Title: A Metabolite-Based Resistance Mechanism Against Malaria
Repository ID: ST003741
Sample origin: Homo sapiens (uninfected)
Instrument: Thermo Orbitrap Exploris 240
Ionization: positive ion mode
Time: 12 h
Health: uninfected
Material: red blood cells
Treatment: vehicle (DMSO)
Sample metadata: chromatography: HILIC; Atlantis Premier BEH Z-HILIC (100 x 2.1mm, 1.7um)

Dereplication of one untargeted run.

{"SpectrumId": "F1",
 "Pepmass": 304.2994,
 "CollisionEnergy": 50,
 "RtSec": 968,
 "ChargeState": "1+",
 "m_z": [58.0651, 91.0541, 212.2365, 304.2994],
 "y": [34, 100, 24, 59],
 "assignment": ["C3H8N+", "C7H7+", "C14H30N+ loss of C7H8", "C21H38N+ precursor"]}
ID: Benzododecinium, CCCCCCCCCCCC[N+](C)(C)Cc1ccccc1 or a close isomer (C21H38N, [M]+). Likely class: Benzene and substituted derivatives.
Possible structures for C21H38N [M]+ (probability): Benzododecinium, CCCCCCCCCCCC[N+](C)(C)Cc1ccccc1 (0.97); other (0.03)

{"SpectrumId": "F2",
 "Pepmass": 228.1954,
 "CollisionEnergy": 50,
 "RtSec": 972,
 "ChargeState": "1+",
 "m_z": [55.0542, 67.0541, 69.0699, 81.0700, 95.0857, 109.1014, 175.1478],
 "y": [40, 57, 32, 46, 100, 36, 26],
 "assignment": ["C4H7+", "C5H7+", "C5H9+", "C6H9+", "C7H11+", "C8H13+", "C13H19+ loss of 2 H2O + NH3"]}
ID: Ion formula C13H26NO2+; adduct and structure open.

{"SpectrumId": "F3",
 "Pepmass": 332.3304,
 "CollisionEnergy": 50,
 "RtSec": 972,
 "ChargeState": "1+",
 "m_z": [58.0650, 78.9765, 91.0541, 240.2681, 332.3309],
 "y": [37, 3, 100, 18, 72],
 "assignment": ["C3H8N+", "", "C7H7+", "C16H34N+ loss of C7H8", "C23H42N+ precursor"]}
ID: Benzyl-dimethyl-tetradecylammonium, CCCCCCCCCCCCCC[N+](C)(C)Cc1ccccc1 or a close isomer (C23H42N, [M]+). Likely class: Benzene and substituted derivatives.
Possible structures for C23H42N [M]+ (probability): Benzyl-dimethyl-tetradecylammonium, CCCCCCCCCCCCCC[N+](C)(C)Cc1ccccc1 (0.96); other (0.04)

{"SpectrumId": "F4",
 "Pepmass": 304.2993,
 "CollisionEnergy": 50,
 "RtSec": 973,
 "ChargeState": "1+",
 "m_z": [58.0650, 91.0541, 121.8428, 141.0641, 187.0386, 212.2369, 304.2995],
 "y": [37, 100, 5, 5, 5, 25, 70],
 "assignment": ["C3H8N+", "C7H7+", "", "", "", "C14H30N+ loss of C7H8", "C21H38N+ precursor"]}
ID: Ion formula C21H38N+; adduct and structure open.

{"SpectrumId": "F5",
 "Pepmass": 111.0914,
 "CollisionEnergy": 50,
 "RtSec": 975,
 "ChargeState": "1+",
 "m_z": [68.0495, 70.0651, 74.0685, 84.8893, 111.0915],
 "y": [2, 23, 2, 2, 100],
 "assignment": ["C4H6N+ loss of C2H5N", "C4H8N+ loss of C2H3N", "", "", "C6H11N2+ precursor"]}
ID: Ion formula C6H11N2+; adduct and structure open.

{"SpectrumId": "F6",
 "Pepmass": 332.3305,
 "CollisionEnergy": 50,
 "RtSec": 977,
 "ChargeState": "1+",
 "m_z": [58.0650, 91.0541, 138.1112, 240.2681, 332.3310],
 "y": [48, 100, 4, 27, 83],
 "assignment": ["C3H8N+", "C7H7+", "", "C16H34N+ loss of C7H8", "C23H42N+ precursor"]}
ID: Benzyl-dimethyl-tetradecylammonium, CCCCCCCCCCCCCC[N+](C)(C)Cc1ccccc1 or a close isomer (C23H42N, [M]+). Likely class: Benzene and substituted derivatives.
Possible structures for C23H42N [M]+ (probability): Benzyl-dimethyl-tetradecylammonium, CCCCCCCCCCCCCC[N+](C)(C)Cc1ccccc1 (0.96); other (0.04)

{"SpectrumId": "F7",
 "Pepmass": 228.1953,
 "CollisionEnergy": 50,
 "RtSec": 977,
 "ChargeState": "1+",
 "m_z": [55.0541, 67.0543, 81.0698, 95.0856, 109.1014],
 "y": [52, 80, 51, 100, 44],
 "assignment": ["C4H7+", "C5H7+", "C6H9+", "C7H11+", "C8H13+"]}
ID: Ion formula C13H26NO2+; adduct and structure open.

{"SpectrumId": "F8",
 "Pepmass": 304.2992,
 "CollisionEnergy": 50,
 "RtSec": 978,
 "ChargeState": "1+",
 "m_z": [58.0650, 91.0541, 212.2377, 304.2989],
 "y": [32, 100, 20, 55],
 "assignment": ["C3H8N+", "C7H7+", "C14H30N+ loss of C7H8", "C21H38N+ precursor"]}
ID: Benzododecinium, CCCCCCCCCCCC[N+](C)(C)Cc1ccccc1 or a close isomer (C21H38N, [M]+). Likely class: Benzene and substituted derivatives.
Possible structures for C21H38N [M]+ (probability): Benzododecinium, CCCCCCCCCCCC[N+](C)(C)Cc1ccccc1 (0.97); other (0.03)

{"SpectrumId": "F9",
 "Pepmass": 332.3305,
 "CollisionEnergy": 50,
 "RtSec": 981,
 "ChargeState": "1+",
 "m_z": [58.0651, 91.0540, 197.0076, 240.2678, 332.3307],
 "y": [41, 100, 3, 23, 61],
 "assignment": ["C3H8N+", "C7H7+", "", "C16H34N+ loss of C7H8", "C23H42N+ precursor"]}
ID: Benzyl-dimethyl-tetradecylammonium, CCCCCCCCCCCCCC[N+](C)(C)Cc1ccccc1 or a close isomer (C23H42N, [M]+). Likely class: Benzene and substituted derivatives.
Possible structures for C23H42N [M]+ (probability): Benzyl-dimethyl-tetradecylammonium, CCCCCCCCCCCCCC[N+](C)(C)Cc1ccccc1 (0.96); other (0.04)

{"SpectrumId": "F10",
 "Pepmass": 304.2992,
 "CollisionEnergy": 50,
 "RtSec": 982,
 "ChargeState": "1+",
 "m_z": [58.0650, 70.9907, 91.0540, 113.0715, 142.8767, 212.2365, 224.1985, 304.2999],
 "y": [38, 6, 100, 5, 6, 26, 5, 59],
 "assignment": ["C3H8N+", "", "C7H7+", "", "", "C14H30N+ loss of C7H8", "", "C21H38N+ precursor"]}
ID: Ion formula C21H38N+; adduct and structure open. Likely class: Benzene and substituted derivatives.

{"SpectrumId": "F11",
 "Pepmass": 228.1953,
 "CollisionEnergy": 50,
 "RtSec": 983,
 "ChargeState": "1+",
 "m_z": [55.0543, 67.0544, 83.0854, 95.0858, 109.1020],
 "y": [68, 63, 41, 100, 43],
 "assignment": ["C4H7+", "C5H7+", "C6H11+", "C7H11+", "C8H13+"]}
ID: Ion formula C13H26NO2+; adduct and structure open.

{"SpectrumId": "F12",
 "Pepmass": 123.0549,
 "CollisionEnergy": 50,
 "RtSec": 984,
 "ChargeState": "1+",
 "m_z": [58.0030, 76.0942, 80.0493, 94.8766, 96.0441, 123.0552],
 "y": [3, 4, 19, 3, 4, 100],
 "assignment": ["", "", "C5H6N+ loss of HNCO", "", "C5H6NO+ loss of HCN", "C6H7N2O+ precursor"]}
ID: C6H7N2O+; most likely C6H6N2O as [M+H]+. No structure assigned.
Possible structures for C6H6N2O [M+H]+ (probability): Nicotinamide, NC(=O)c1cccnc1 (0.30); Isonicotinamide, NC(=O)c1ccncc1 (0.30); other (0.40)

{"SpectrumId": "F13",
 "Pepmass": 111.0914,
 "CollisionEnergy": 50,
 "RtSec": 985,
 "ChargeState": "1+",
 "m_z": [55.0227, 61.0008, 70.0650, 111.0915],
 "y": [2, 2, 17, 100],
 "assignment": ["", "", "C4H8N+ loss of C2H3N", "C6H11N2+ precursor"]}
ID: Ion formula C6H11N2+; adduct and structure open.

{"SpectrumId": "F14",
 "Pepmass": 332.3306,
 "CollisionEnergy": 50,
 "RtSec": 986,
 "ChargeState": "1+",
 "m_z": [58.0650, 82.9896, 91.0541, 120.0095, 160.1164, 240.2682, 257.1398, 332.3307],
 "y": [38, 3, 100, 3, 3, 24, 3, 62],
 "assignment": ["C3H8N+", "", "C7H7+", "", "", "C16H34N+ loss of C7H8", "", "C23H42N+ precursor"]}
ID: Ion formula C23H42N+; adduct and structure open. Likely class: Benzene and substituted derivatives.

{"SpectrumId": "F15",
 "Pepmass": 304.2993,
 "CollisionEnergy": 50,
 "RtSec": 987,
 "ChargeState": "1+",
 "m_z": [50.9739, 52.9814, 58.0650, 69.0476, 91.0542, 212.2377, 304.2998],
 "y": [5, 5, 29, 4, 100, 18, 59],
 "assignment": ["", "", "C3H8N+", "", "C7H7+", "C14H30N+ loss of C7H8", "C21H38N+ precursor"]}
ID: Benzododecinium, CCCCCCCCCCCC[N+](C)(C)Cc1ccccc1 or a close isomer (C21H38N, [M]+). Likely class: Benzene and substituted derivatives.
Possible structures for C21H38N [M]+ (probability): Benzododecinium, CCCCCCCCCCCC[N+](C)(C)Cc1ccccc1 (0.97); other (0.03)

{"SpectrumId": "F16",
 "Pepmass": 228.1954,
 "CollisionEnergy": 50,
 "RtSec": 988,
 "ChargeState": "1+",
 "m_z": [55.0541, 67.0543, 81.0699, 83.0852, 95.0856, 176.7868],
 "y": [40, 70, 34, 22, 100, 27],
 "assignment": ["C4H7+", "C5H7+", "C6H9+", "C6H11+", "C7H11+", ""]}
ID: Ion formula C13H26NO2+; adduct and structure open.

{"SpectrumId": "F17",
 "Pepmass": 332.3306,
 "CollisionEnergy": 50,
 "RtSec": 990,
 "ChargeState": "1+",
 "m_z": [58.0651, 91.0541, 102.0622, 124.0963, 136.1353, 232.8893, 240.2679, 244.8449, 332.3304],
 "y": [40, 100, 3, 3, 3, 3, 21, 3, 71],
 "assignment": ["C3H8N+", "C7H7+", "", "", "", "", "C16H34N+ loss of C7H8", "", "C23H42N+ precursor"]}
ID: Ion formula C23H42N+; adduct and structure open. Likely class: Benzene and substituted derivatives.

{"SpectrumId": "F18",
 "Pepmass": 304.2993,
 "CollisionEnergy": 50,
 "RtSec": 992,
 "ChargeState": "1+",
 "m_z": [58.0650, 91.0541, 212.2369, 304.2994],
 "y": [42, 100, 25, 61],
 "assignment": ["C3H8N+", "C7H7+", "C14H30N+ loss of C7H8", "C21H38N+ precursor"]}
ID: Benzododecinium, CCCCCCCCCCCC[N+](C)(C)Cc1ccccc1 or a close isomer (C21H38N, [M]+). Likely class: Benzene and substituted derivatives.
Possible structures for C21H38N [M]+ (probability): Benzododecinium, CCCCCCCCCCCC[N+](C)(C)Cc1ccccc1 (0.97); other (0.03)
